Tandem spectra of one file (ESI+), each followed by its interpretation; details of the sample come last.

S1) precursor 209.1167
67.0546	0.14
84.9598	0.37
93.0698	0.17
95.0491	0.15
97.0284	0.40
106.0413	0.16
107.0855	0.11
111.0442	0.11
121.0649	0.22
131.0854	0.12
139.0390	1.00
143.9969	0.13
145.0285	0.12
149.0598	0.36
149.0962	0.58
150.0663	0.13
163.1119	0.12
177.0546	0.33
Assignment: The ion is C12H17O3+. Confidence 0.99. Retention 3.1 min.
Assigned peaks: 163.1119 = C11H15O+; 149.0962 = C10H13O+; 149.0598 = C9H9O2+; 139.0390 = C7H7O3+; 131.0854 = C10H11+; 121.0649 = C8H9O+; 111.0442 = C6H7O2+; 107.0855 = C8H11+; 106.0413 = C7H6O+•; 97.0284 = C5H5O2+; 95.0491 = C6H7O+; 93.0698 = C7H9+; 67.0546 = C5H7+

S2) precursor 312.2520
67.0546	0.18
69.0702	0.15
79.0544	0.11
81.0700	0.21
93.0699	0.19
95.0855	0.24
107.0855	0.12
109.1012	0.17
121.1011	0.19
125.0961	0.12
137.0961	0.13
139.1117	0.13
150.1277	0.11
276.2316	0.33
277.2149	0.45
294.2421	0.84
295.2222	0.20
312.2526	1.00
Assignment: The ion is C18H34NO3+. Confidence 1.00. Retention 3.1 min.
Assigned peaks: 312.2526 = C18H34NO3+ precursor; 294.2421 = C18H32NO2+; 277.2149 = C18H29O2+; 276.2316 = C18H30NO+; 150.1277 = C10H16N+; 139.1117 = C9H15O+; 137.0961 = C9H13O+; 125.0961 = C8H13O+; 121.1011 = C9H13+; 109.1012 = C8H13+; 107.0855 = C8H11+; 95.0855 = C7H11+; 93.0699 = C7H9+; 81.0700 = C6H9+; 79.0544 = C6H7+; 69.0702 = C5H9+; 67.0546 = C5H7+

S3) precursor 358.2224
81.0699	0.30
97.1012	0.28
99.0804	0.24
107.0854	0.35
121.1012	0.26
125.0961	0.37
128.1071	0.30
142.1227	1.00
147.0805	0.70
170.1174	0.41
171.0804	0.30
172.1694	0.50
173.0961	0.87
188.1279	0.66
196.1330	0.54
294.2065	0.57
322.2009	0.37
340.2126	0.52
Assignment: Tentative composition C18H32NO6+. Confidence 0.83. Retention 3.1 min.
Assigned peaks: 340.2126 = C18H30NO5+; 322.2009 = C18H28NO4+; 294.2065 = C17H28NO3+; 196.1330 = C11H18NO2+; 188.1279 = C9H18NO3+; 173.0961 = C12H13O+; 172.1694 = C10H22NO+; 171.0804 = C12H11O+; 170.1174 = C9H16NO2+; 147.0805 = C10H11O+; 142.1227 = C8H16NO+; 128.1071 = C7H14NO+; 125.0961 = C8H13O+; 121.1012 = C9H13+; 107.0854 = C8H11+; 99.0804 = C6H11O+; 97.1012 = C7H13+; 81.0699 = C6H9+

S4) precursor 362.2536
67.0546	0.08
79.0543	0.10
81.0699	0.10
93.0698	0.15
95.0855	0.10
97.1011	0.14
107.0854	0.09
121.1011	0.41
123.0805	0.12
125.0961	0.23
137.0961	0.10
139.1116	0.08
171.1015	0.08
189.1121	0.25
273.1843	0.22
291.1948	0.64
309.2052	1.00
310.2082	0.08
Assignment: Ion C18H36NO6+, likely [M+NH4]+ of C18H32O6; structure open. Confidence 0.96. Retention 3.1 min.
Assigned peaks: 309.2052 = C18H29O4+; 291.1948 = C18H27O3+; 273.1843 = C18H25O2+; 189.1121 = C9H17O4+; 171.1015 = C9H15O3+; 139.1116 = C9H15O+; 137.0961 = C9H13O+; 125.0961 = C8H13O+; 123.0805 = C8H11O+; 121.1011 = C9H13+; 107.0854 = C8H11+; 97.1011 = C7H13+; 95.0855 = C7H11+; 93.0698 = C7H9+; 81.0699 = C6H9+; 79.0543 = C6H7+; 67.0546 = C5H7+

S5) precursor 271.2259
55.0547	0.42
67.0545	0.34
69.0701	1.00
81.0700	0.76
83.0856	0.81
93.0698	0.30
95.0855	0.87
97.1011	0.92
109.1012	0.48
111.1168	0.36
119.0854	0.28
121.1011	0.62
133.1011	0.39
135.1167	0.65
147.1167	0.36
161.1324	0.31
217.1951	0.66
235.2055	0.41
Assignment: Level 3: related to the [M+H]+ ion of 16-hydroxypalmitic acid, O=C(O)CCCCCCCCCCCCCCCO, with -H2 (-2.0157 Da). Ion C16H31O3+, neutral C16H30O3. Likely change: two fewer hydrogens (one more ring or double bond). The scaffold is a hypothesis. Retention 3.2 min.
Assigned peaks: 235.2055 = C16H27O+; 217.1951 = C16H25+; 147.1167 = C11H15+; 135.1167 = C10H15+; 133.1011 = C10H13+; 121.1011 = C9H13+; 119.0854 = C9H11+; 111.1168 = C8H15+; 109.1012 = C8H13+; 97.1011 = C7H13+; 95.0855 = C7H11+; 93.0698 = C7H9+; 83.0856 = C6H11+; 81.0700 = C6H9+; 69.0701 = C5H9+; 67.0545 = C5H7+; 55.0547 = C4H7+

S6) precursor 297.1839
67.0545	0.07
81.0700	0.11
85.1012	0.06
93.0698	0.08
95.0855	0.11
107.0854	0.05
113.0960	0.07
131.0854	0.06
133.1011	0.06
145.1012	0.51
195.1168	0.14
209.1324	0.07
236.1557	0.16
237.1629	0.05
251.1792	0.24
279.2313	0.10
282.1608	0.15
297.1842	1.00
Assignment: The ion is C20H25O2+. Likely class: Prenol lipids. Confidence 1.00. Retention 3.2 min.
Assigned peaks: 297.1842 = C20H25O2+ precursor; 282.1608 = C19H22O2+•; 251.1792 = C19H23+; 237.1629 = C18H21+; 236.1557 = C18H20+•; 209.1324 = C16H17+; 195.1168 = C15H15+; 145.1012 = C11H13+; 133.1011 = C10H13+; 131.0854 = C10H11+; 113.0960 = C7H13O+; 107.0854 = C8H11+; 95.0855 = C7H11+; 93.0698 = C7H9+; 85.1012 = C6H13+; 81.0700 = C6H9+; 67.0545 = C5H7+

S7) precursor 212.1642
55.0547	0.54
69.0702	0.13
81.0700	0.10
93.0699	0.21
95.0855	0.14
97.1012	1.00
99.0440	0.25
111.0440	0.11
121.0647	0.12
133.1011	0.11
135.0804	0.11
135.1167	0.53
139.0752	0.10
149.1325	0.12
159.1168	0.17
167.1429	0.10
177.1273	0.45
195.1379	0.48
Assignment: The ion is C12H22NO2+. Confidence 0.97. Retention 3.2 min.
Assigned peaks: 195.1379 = C12H19O2+; 177.1273 = C12H17O+; 167.1429 = C11H19O+; 159.1168 = C12H15+; 149.1325 = C11H17+; 139.0752 = C8H11O2+; 135.1167 = C10H15+; 135.0804 = C9H11O+; 133.1011 = C10H13+; 111.0440 = C6H7O2+; 99.0440 = C5H7O2+; 97.1012 = C7H13+; 95.0855 = C7H11+; 93.0699 = C7H9+; 81.0700 = C6H9+; 69.0702 = C5H9+; 55.0547 = C4H7+

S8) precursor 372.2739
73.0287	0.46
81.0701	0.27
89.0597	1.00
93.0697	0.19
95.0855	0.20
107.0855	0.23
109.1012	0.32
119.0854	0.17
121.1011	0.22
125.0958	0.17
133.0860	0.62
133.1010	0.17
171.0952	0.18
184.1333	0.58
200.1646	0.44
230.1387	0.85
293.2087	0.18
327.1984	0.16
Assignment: The ion is C20H38NO5+. Confidence 1.00. Retention 3.2 min.
Assigned peaks: 230.1387 = C11H20NO4+; 200.1646 = C11H22NO2+; 184.1333 = C10H18NO2+; 133.1010 = C10H13+; 125.0958 = C8H13O+; 121.1011 = C9H13+; 119.0854 = C9H11+; 109.1012 = C8H13+; 107.0855 = C8H11+; 95.0855 = C7H11+; 93.0697 = C7H9+; 81.0701 = C6H9+; 73.0287 = C3H5O2+

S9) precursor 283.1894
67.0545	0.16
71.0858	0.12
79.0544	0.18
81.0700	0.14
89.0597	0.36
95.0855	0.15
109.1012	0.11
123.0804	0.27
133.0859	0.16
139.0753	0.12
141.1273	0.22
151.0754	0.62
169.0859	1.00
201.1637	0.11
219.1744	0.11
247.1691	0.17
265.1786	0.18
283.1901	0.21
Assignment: Ion C16H27O4+, likely [M+H]+ of C16H26O4; structure open. Confidence 0.79. Retention 3.2 min.
Assigned peaks: 283.1901 = C16H27O4+ precursor; 265.1786 = C16H25O3+; 247.1691 = C16H23O2+; 219.1744 = C15H23O+; 201.1637 = C15H21+; 169.0859 = C9H13O3+; 151.0754 = C9H11O2+; 141.1273 = C9H17O+; 139.0753 = C8H11O2+; 123.0804 = C8H11O+; 109.1012 = C8H13+; 95.0855 = C7H11+; 81.0700 = C6H9+; 79.0544 = C6H7+; 71.0858 = C5H11+; 67.0545 = C5H7+

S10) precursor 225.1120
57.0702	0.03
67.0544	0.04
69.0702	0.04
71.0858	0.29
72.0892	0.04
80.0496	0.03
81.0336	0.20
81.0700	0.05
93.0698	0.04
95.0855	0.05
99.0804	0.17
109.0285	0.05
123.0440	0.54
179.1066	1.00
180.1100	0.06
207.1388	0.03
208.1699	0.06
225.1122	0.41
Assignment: Ion C12H17O4+, likely [M+H]+ of C12H16O4; structure open. Confidence 0.96. Retention 3.2 min.
Assigned peaks: 225.1122 = C12H17O4+ precursor; 179.1066 = C11H15O2+; 123.0440 = C7H7O2+; 109.0285 = C6H5O2+; 99.0804 = C6H11O+; 95.0855 = C7H11+; 81.0700 = C6H9+; 81.0336 = C5H5O+; 71.0858 = C5H11+

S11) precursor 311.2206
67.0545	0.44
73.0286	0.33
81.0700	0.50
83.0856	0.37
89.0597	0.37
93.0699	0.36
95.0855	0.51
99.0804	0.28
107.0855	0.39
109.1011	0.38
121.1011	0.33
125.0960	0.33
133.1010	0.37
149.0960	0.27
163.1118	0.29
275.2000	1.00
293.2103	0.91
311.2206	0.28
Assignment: The ion is C18H31O4+. Confidence 1.00. Retention 3.2 min.
Assigned peaks: 311.2206 = C18H31O4+ precursor; 293.2103 = C18H29O3+; 275.2000 = C18H27O2+; 163.1118 = C11H15O+; 149.0960 = C10H13O+; 133.1010 = C10H13+; 125.0960 = C8H13O+; 121.1011 = C9H13+; 109.1011 = C8H13+; 107.0855 = C8H11+; 99.0804 = C6H11O+; 95.0855 = C7H11+; 93.0699 = C7H9+; 83.0856 = C6H11+; 81.0700 = C6H9+; 73.0286 = C3H5O2+; 67.0545 = C5H7+

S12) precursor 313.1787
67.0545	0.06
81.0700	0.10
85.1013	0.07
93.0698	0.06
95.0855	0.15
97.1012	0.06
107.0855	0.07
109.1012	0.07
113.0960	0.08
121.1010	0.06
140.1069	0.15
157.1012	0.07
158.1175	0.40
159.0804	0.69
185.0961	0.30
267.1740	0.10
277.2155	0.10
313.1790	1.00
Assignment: The ion is C20H25O3+. Confidence 1.00. Retention 3.2 min.
Chance of each structure for C20H24O3 [M+H]+: Cc1c2c(cc3occc13)C1(C)CCCC(C)(C(=O)O)C1CC2 0.10; something else 0.90
Assigned peaks: 313.1790 = C20H25O3+ precursor; 267.1740 = C19H23O+; 185.0961 = C13H13O+; 159.0804 = C11H11O+; 157.1012 = C12H13+; 121.1010 = C9H13+; 113.0960 = C7H13O+; 109.1012 = C8H13+; 107.0855 = C8H11+; 97.1012 = C7H13+; 95.0855 = C7H11+; 93.0698 = C7H9+; 85.1013 = C6H13+; 81.0700 = C6H9+; 67.0545 = C5H7+

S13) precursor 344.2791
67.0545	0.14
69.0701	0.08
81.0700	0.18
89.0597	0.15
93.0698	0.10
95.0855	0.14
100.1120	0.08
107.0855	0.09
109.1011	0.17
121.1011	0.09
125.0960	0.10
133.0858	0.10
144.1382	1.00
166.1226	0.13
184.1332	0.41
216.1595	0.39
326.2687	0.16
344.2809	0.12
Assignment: The ion is C19H38NO4+. Confidence 0.92. Retention 3.2 min.
Assigned peaks: 344.2809 = C19H38NO4+ precursor; 326.2687 = C19H36NO3+; 216.1595 = C11H22NO3+; 184.1332 = C10H18NO2+; 166.1226 = C10H16NO+; 144.1382 = C8H18NO+; 125.0960 = C8H13O+; 121.1011 = C9H13+; 109.1011 = C8H13+; 107.0855 = C8H11+; 100.1120 = C6H14N+; 95.0855 = C7H11+; 93.0698 = C7H9+; 81.0700 = C6H9+; 69.0701 = C5H9+; 67.0545 = C5H7+

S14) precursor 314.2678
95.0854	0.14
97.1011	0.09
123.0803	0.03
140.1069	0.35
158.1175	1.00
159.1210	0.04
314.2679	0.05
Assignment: The ion is C18H36NO3+. Confidence 1.00. Retention 3.3 min.
Assigned peaks: 314.2679 = C18H36NO3+ precursor; 158.1175 = C8H16NO2+; 140.1069 = C8H14NO+; 97.1011 = C7H13+; 95.0854 = C7H11+

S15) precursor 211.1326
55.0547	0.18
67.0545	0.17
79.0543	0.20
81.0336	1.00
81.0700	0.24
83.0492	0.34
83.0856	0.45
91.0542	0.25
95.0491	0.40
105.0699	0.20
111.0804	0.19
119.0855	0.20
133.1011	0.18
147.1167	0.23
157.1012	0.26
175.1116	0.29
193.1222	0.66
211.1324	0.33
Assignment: The ion is C12H19O3+. Confidence 1.00. Retention 3.3 min.
Assigned peaks: 211.1324 = C12H19O3+ precursor; 193.1222 = C12H17O2+; 175.1116 = C12H15O+; 157.1012 = C12H13+; 147.1167 = C11H15+; 133.1011 = C10H13+; 119.0855 = C9H11+; 111.0804 = C7H11O+; 105.0699 = C8H9+; 95.0491 = C6H7O+; 91.0542 = C7H7+; 83.0856 = C6H11+; 83.0492 = C5H7O+; 81.0700 = C6H9+; 81.0336 = C5H5O+; 79.0543 = C6H7+; 67.0545 = C5H7+; 55.0547 = C4H7+

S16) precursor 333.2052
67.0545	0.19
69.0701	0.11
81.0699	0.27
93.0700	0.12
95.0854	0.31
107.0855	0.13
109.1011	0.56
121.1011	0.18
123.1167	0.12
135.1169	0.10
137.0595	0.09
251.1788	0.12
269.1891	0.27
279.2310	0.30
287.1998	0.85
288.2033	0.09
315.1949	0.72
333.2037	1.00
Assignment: The ion is C20H29O4+. Confidence 1.00. Retention 3.3 min.
Assigned peaks: 333.2037 = C20H29O4+ precursor; 315.1949 = C20H27O3+; 287.1998 = C19H27O2+; 269.1891 = C19H25O+; 251.1788 = C19H23+; 137.0595 = C8H9O2+; 135.1169 = C10H15+; 123.1167 = C9H15+; 121.1011 = C9H13+; 109.1011 = C8H13+; 107.0855 = C8H11+; 95.0854 = C7H11+; 93.0700 = C7H9+; 81.0699 = C6H9+; 69.0701 = C5H9+; 67.0545 = C5H7+

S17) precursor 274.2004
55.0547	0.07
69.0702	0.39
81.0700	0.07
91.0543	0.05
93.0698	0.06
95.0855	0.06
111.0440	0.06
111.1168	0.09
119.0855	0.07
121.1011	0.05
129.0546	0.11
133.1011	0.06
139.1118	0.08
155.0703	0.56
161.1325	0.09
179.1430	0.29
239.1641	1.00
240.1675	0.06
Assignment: Ion C14H28NO4+, likely [M+NH4]+ of C14H24O4; structure open. Confidence 0.98. Retention 3.3 min.
Assigned peaks: 239.1641 = C14H23O3+; 179.1430 = C12H19O+; 161.1325 = C12H17+; 139.1118 = C9H15O+; 133.1011 = C10H13+; 129.0546 = C6H9O3+; 121.1011 = C9H13+; 119.0855 = C9H11+; 111.1168 = C8H15+; 111.0440 = C6H7O2+; 95.0855 = C7H11+; 93.0698 = C7H9+; 91.0543 = C7H7+; 81.0700 = C6H9+; 69.0702 = C5H9+; 55.0547 = C4H7+

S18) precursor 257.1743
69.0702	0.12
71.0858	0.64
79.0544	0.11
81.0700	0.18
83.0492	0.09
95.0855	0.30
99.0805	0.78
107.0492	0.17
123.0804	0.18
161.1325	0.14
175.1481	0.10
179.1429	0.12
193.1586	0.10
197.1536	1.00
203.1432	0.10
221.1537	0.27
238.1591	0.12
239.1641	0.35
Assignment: The ion is C14H25O4+. Confidence 0.99. Retention 3.3 min.
Assigned peaks: 239.1641 = C14H23O3+; 221.1537 = C14H21O2+; 203.1432 = C14H19O+; 197.1536 = C12H21O2+; 193.1586 = C13H21O+; 179.1429 = C12H19O+; 175.1481 = C13H19+; 161.1325 = C12H17+; 123.0804 = C8H11O+; 107.0492 = C7H7O+; 99.0805 = C6H11O+; 95.0855 = C7H11+; 83.0492 = C5H7O+; 81.0700 = C6H9+; 79.0544 = C6H7+; 71.0858 = C5H11+; 69.0702 = C5H9+

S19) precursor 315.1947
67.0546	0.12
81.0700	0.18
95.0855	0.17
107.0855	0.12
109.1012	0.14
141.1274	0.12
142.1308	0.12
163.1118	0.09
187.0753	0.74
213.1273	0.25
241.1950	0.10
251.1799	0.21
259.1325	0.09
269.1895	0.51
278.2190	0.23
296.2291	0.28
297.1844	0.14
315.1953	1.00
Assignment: The ion is C20H27O3+. Confidence 0.98. Retention 3.3 min.
Chance of each structure for C20H28O4 [M+H-H2O]+: CC(C)(O)c1ccc2c(c1)C(O)CC1C(C)(C(=O)O)CCCC21C 0.07; CC(C)c1ccc2c(c1)C(OO)CC1C(C)(C(=O)O)CCCC21C 0.06; C=C1C(=O)C23CCC4C(C)(C(=O)O)CCCC4(C)C2CCC1(O)C3 0.04; something else 0.83
Assigned peaks: 315.1953 = C20H27O3+ precursor; 297.1844 = C20H25O2+; 269.1895 = C19H25O+; 259.1325 = C16H19O3+; 251.1799 = C19H23+; 241.1950 = C18H25+; 213.1273 = C15H17O+; 187.0753 = C12H11O2+; 163.1118 = C11H15O+; 141.1274 = C9H17O+; 109.1012 = C8H13+; 107.0855 = C8H11+; 95.0855 = C7H11+; 81.0700 = C6H9+; 67.0546 = C5H7+

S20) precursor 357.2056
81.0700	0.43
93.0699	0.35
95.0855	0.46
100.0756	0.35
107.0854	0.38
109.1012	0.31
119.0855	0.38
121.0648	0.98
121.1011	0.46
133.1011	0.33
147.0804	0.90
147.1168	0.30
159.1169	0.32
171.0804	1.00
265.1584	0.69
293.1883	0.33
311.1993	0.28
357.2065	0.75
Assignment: The ion is C22H29O4+. Likely class: Steroids and steroid derivatives. Confidence 1.00. Retention 3.4 min.
Assigned peaks: 357.2065 = C22H29O4+ precursor; 311.1993 = C21H27O2+; 293.1883 = C21H25O+; 265.1584 = C19H21O+; 171.0804 = C12H11O+; 159.1169 = C12H15+; 147.1168 = C11H15+; 147.0804 = C10H11O+; 133.1011 = C10H13+; 121.1011 = C9H13+; 121.0648 = C8H9O+; 119.0855 = C9H11+; 109.1012 = C8H13+; 107.0854 = C8H11+; 95.0855 = C7H11+; 93.0699 = C7H9+; 81.0700 = C6H9+

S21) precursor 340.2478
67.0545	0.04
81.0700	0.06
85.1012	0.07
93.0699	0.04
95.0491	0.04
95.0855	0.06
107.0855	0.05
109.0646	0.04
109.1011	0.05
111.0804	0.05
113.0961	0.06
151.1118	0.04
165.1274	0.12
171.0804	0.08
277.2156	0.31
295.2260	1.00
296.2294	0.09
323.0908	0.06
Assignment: The ion is C19H34NO4+. Confidence 0.99. Retention 3.4 min.
Assigned peaks: 295.2260 = C18H31O3+; 277.2156 = C18H29O2+; 171.0804 = C12H11O+; 165.1274 = C11H17O+; 113.0961 = C7H13O+; 111.0804 = C7H11O+; 109.1011 = C8H13+; 107.0855 = C8H11+; 95.0855 = C7H11+; 93.0699 = C7H9+; 85.1012 = C6H13+; 81.0700 = C6H9+

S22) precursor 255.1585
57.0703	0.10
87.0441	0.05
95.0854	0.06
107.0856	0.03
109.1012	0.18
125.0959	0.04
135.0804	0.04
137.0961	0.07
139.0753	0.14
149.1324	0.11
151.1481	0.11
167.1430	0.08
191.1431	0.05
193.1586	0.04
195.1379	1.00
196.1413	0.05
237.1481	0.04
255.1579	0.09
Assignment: The ion is C14H23O4+. Confidence 0.99. Retention 3.4 min.
Assigned peaks: 255.1579 = C14H23O4+ precursor; 195.1379 = C12H19O2+; 193.1586 = C13H21O+; 191.1431 = C13H19O+; 167.1430 = C11H19O+; 151.1481 = C11H19+; 149.1324 = C11H17+; 139.0753 = C8H11O2+; 137.0961 = C9H13O+; 135.0804 = C9H11O+; 125.0959 = C8H13O+; 109.1012 = C8H13+; 95.0854 = C7H11+; 87.0441 = C4H7O2+; 57.0703 = C4H9+

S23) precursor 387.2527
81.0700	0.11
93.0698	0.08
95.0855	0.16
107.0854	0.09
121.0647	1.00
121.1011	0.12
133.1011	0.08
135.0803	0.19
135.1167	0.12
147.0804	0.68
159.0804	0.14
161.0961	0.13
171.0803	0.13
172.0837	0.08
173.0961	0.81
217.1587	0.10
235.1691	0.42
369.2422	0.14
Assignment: The ion is C24H35O4+. Likely class: Steroids and steroid derivatives. Confidence 1.00. Retention 3.4 min.
Assigned peaks: 369.2422 = C24H33O3+; 235.1691 = C15H23O2+; 217.1587 = C15H21O+; 173.0961 = C12H13O+; 171.0803 = C12H11O+; 161.0961 = C11H13O+; 159.0804 = C11H11O+; 147.0804 = C10H11O+; 135.1167 = C10H15+; 135.0803 = C9H11O+; 133.1011 = C10H13+; 121.1011 = C9H13+; 121.0647 = C8H9O+; 107.0854 = C8H11+; 95.0855 = C7H11+; 93.0698 = C7H9+; 81.0700 = C6H9+

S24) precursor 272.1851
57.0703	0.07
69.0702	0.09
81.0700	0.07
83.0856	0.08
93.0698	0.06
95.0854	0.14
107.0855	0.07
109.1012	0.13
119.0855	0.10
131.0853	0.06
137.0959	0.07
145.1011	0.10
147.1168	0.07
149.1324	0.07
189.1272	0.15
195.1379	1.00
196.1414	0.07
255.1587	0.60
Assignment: The ion is C14H26NO4+. Confidence 0.99. Retention 3.4 min.
Assigned peaks: 255.1587 = C14H23O4+; 195.1379 = C12H19O2+; 189.1272 = C13H17O+; 149.1324 = C11H17+; 147.1168 = C11H15+; 145.1011 = C11H13+; 137.0959 = C9H13O+; 131.0853 = C10H11+; 119.0855 = C9H11+; 109.1012 = C8H13+; 107.0855 = C8H11+; 95.0854 = C7H11+; 93.0698 = C7H9+; 83.0856 = C6H11+; 81.0700 = C6H9+; 69.0702 = C5H9+; 57.0703 = C4H9+

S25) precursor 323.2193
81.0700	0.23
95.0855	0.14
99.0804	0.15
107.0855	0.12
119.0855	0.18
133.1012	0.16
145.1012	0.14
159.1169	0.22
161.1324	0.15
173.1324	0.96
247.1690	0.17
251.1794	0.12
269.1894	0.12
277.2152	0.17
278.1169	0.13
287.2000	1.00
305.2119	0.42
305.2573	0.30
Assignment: Tentative composition C19H31O4+. Confidence 0.80. Retention 3.4 min.
Assigned peaks: 305.2119 = C19H29O3+; 287.2000 = C19H27O2+; 277.2152 = C18H29O2+; 269.1894 = C19H25O+; 251.1794 = C19H23+; 247.1690 = C16H23O2+; 173.1324 = C13H17+; 161.1324 = C12H17+; 159.1169 = C12H15+; 145.1012 = C11H13+; 133.1012 = C10H13+; 119.0855 = C9H11+; 107.0855 = C8H11+; 99.0804 = C6H11O+; 95.0855 = C7H11+; 81.0700 = C6H9+

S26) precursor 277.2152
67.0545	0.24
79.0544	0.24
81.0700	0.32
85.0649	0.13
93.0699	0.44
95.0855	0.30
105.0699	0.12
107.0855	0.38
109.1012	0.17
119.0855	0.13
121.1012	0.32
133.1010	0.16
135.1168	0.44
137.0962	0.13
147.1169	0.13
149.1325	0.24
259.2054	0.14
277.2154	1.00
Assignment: The ion is C18H29O2+. Confidence 1.00. Retention 3.4 min.
Assigned peaks: 277.2154 = C18H29O2+ precursor; 259.2054 = C18H27O+; 149.1325 = C11H17+; 147.1169 = C11H15+; 137.0962 = C9H13O+; 135.1168 = C10H15+; 133.1010 = C10H13+; 121.1012 = C9H13+; 119.0855 = C9H11+; 109.1012 = C8H13+; 107.0855 = C8H11+; 105.0699 = C8H9+; 95.0855 = C7H11+; 93.0699 = C7H9+; 85.0649 = C5H9O+; 81.0700 = C6H9+; 79.0544 = C6H7+; 67.0545 = C5H7+

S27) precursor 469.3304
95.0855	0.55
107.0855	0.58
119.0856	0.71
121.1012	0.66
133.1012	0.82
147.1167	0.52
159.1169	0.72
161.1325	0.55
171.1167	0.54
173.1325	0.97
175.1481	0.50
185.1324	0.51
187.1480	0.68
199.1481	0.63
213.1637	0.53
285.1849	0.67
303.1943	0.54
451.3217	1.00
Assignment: The ion is C30H45O4+. Confidence 1.00. Retention 3.4 min.
Assigned peaks: 451.3217 = C30H43O3+; 303.1943 = C19H27O3+; 285.1849 = C19H25O2+; 213.1637 = C16H21+; 199.1481 = C15H19+; 187.1480 = C14H19+; 185.1324 = C14H17+; 175.1481 = C13H19+; 173.1325 = C13H17+; 171.1167 = C13H15+; 161.1325 = C12H17+; 159.1169 = C12H15+; 147.1167 = C11H15+; 133.1012 = C10H13+; 121.1012 = C9H13+; 119.0856 = C9H11+; 107.0855 = C8H11+; 95.0855 = C7H11+

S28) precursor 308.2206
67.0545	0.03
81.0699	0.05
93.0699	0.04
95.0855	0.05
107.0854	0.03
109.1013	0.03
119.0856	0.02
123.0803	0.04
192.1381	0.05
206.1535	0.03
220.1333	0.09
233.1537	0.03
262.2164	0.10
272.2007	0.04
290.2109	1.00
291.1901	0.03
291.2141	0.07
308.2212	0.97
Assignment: The ion is C18H30NO3+. Confidence 0.99. Retention 3.4 min.
Assigned peaks: 308.2212 = C18H30NO3+ precursor; 290.2109 = C18H28NO2+; 262.2164 = C17H28NO+; 220.1333 = C13H18NO2+; 192.1381 = C12H18NO+; 95.0855 = C7H11+; 81.0699 = C6H9+

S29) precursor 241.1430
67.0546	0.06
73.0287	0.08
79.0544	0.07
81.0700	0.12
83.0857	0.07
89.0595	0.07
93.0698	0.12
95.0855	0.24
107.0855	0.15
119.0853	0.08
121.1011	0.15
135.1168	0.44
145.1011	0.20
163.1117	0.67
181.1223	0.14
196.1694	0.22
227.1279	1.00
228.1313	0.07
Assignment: Ion C13H21O4+, likely [M+H]+ of C13H20O4; structure open. Confidence 0.97. Retention 3.4 min.
Assigned peaks: 227.1279 = C12H19O4+; 181.1223 = C11H17O2+; 163.1117 = C11H15O+; 145.1011 = C11H13+; 135.1168 = C10H15+; 121.1011 = C9H13+; 119.0853 = C9H11+; 107.0855 = C8H11+; 95.0855 = C7H11+; 93.0698 = C7H9+; 89.0595 = C4H9O2+; 83.0857 = C6H11+; 81.0700 = C6H9+; 79.0544 = C6H7+; 73.0287 = C3H5O2+; 67.0546 = C5H7+

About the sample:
Source given for the study: environmental samples
MS platform: Q Exactive
Preparation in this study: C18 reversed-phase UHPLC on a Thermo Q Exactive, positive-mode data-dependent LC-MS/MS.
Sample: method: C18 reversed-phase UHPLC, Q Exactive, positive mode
Data set: EMP 500 Metabolomics
Accession: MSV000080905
